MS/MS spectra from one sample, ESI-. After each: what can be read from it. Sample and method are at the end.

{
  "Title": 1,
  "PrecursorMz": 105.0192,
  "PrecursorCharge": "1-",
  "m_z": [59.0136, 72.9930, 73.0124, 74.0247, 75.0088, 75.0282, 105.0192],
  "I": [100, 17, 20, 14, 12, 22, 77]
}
Ion formula C3H5O4-; adduct and structure open. Elutes at 792 s. CE 40.
Annotated peaks: m/z 59.0136 C2H3O2-; m/z 72.9930 C2HO3-; m/z 75.0088 C2H3O3-; m/z 105.0192 C3H5O4- (precursor)

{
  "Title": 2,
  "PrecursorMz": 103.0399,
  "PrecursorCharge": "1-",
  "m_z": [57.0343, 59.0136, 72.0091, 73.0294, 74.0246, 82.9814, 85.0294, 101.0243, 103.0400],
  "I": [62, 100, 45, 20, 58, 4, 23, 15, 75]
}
Ion formula C4H7O3-; adduct and structure open. Elutes at 792 s. CE 40.
Annotated peaks: m/z 57.0343 C3H5O-; m/z 59.0136 C2H3O2-; m/z 73.0294 C3H5O2-; m/z 85.0294 C4H5O2-; m/z 103.0400 C4H7O3- (precursor)

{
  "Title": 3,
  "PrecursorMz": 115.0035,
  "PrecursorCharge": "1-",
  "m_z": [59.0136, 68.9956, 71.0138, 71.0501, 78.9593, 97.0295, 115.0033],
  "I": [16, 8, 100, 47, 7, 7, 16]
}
Ion formula C4H3O4-; adduct and structure open. Elutes at 792 s. CE 40.
Annotated peaks: m/z 59.0136 C2H3O2-; m/z 71.0138 C3H3O2-; m/z 115.0033 C4H3O4- (precursor)

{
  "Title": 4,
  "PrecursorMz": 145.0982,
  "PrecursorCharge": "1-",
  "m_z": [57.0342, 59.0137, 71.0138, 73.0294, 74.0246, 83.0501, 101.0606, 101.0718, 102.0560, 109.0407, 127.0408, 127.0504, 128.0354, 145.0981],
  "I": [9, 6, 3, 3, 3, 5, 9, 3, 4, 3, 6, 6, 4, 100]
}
Ion formula C6H13N2O2-; adduct and structure open. Elutes at 794 s. CE 40.
Annotated peaks: m/z 57.0342 C3H5O-; m/z 59.0137 C2H3O2-; m/z 71.0138 C3H3O2-; m/z 73.0294 C3H5O2-; m/z 74.0246 C2H4NO2-; m/z 83.0501 C5H7O-; m/z 101.0606 C5H9O2-; m/z 101.0718 C4H9N2O-; m/z 102.0560 C4H8NO2-; m/z 145.0981 C6H13N2O2- (precursor)

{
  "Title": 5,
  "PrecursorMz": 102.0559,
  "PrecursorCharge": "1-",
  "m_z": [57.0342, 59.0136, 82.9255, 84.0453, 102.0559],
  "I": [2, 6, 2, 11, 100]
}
Likely formula C4H9NO2 ([M-H]-, ion C4H8NO2-). Elutes at 796 s. CE 40.
Chance of each structure for C4H9NO2 [M-H]-: gamma-Aminobutyric acid, NCCCC(=O)O 0.14; 3-amino-3-hydroxybutan-2-one, CC(=O)C(C)(N)O 0.03; other 0.83
Annotated peaks: m/z 57.0342 C3H5O-; m/z 59.0136 C2H3O2-; m/z 84.0453 C4H6NO-; m/z 102.0559 C4H8NO2- (precursor)

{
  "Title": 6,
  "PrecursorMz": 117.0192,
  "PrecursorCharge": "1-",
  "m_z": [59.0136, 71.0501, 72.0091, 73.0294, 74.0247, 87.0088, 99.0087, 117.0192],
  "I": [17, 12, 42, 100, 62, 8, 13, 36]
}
Ion formula C4H5O4-; adduct and structure open. Elutes at 796 s. CE 40.
Annotated peaks: m/z 59.0136 C2H3O2-; m/z 73.0294 C3H5O2-; m/z 87.0088 C3H3O3-; m/z 99.0087 C4H3O3-; m/z 117.0192 C4H5O4- (precursor)

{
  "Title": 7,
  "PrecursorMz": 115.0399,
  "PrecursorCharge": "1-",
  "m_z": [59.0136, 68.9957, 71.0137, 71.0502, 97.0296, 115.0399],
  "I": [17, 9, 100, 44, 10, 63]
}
Ion formula C5H7O3-; adduct and structure open. Elutes at 798 s. CE 40.
Annotated peaks: m/z 59.0136 C2H3O2-; m/z 71.0137 C3H3O2-; m/z 71.0502 C4H7O-; m/z 97.0296 C5H5O2-; m/z 115.0399 C5H7O3- (precursor)

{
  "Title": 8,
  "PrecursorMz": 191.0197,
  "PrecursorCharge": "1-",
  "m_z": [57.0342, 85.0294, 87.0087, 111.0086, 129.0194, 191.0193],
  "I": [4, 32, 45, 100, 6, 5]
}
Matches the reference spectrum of Citric acid. Formula C6H8O7, ion [M-H]-, structure O=C(O)CC(O)(CC(=O)O)C(=O)O. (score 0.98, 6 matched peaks). Elutes at 800 s. CE 40.
Annotated peaks: m/z 57.0342 C3H5O-; m/z 85.0294 C4H5O2-; m/z 87.0087 C3H3O3-; m/z 111.0086 C5H3O3-; m/z 129.0194 C5H5O4-; m/z 191.0193 C6H7O7- (precursor)

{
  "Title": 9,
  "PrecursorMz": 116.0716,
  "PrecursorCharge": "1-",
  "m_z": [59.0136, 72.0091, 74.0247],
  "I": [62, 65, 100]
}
Ion formula C5H10NO2-; adduct and structure open. Elutes at 800 s. CE 40.
Annotated peaks: m/z 59.0136 C2H3O2-; m/z 72.0091 C2H2NO2-; m/z 74.0247 C2H4NO2-

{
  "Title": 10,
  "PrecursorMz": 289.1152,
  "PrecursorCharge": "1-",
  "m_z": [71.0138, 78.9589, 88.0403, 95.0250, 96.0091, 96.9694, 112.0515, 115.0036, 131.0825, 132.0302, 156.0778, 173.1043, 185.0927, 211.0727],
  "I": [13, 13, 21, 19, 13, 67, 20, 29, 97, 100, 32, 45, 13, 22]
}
Ion formula C10H17N4O6-; adduct and structure open. Class: Carboxylic acids and derivatives. Elutes at 800 s. CE 40.
Annotated peaks: m/z 71.0138 C3H3O2-; m/z 88.0403 C3H6NO2-; m/z 95.0250 C4H3N2O-; m/z 96.0091 C4H2NO2-; m/z 112.0515 C4H6N3O-; m/z 115.0036 C4H3O4-; m/z 131.0825 C5H11N2O2-; m/z 132.0302 C4H6NO4-; m/z 156.0778 C6H10N3O2-; m/z 173.1043 C6H13N4O2-; m/z 185.0927 C8H13N2O3-; m/z 211.0727 C9H11N2O4-

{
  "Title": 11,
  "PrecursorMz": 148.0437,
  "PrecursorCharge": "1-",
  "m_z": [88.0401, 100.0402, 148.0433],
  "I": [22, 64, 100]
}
Likely formula C5H11NO2S ([M-H]-, ion C5H10NO2S-). Elutes at 802 s. CE 40.
Annotated peaks: m/z 88.0401 C3H6NO2-; m/z 100.0402 C4H6NO2-; m/z 148.0433 C5H10NO2S- (precursor)

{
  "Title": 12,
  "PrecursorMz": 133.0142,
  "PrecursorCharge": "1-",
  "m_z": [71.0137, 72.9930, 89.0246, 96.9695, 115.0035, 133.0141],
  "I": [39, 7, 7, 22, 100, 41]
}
Ion formula C4H5O5-; adduct and structure open. Elutes at 802 s. CE 40.
Annotated peaks: m/z 71.0137 C3H3O2-; m/z 72.9930 C2HO3-; m/z 89.0246 C3H5O3-; m/z 115.0035 C4H3O4-; m/z 133.0141 C4H5O5- (precursor)

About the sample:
Species named by the depositors: Homo sapiens
MS platform: Thermo Q Exactive Plus Orbitrap
Study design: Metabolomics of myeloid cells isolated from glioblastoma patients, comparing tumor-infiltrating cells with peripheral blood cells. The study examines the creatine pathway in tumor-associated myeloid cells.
Sample: chromatography: HILIC; Water''s Xbridge amide (100 x 3mm, 3.5 um); material: Brain
Project: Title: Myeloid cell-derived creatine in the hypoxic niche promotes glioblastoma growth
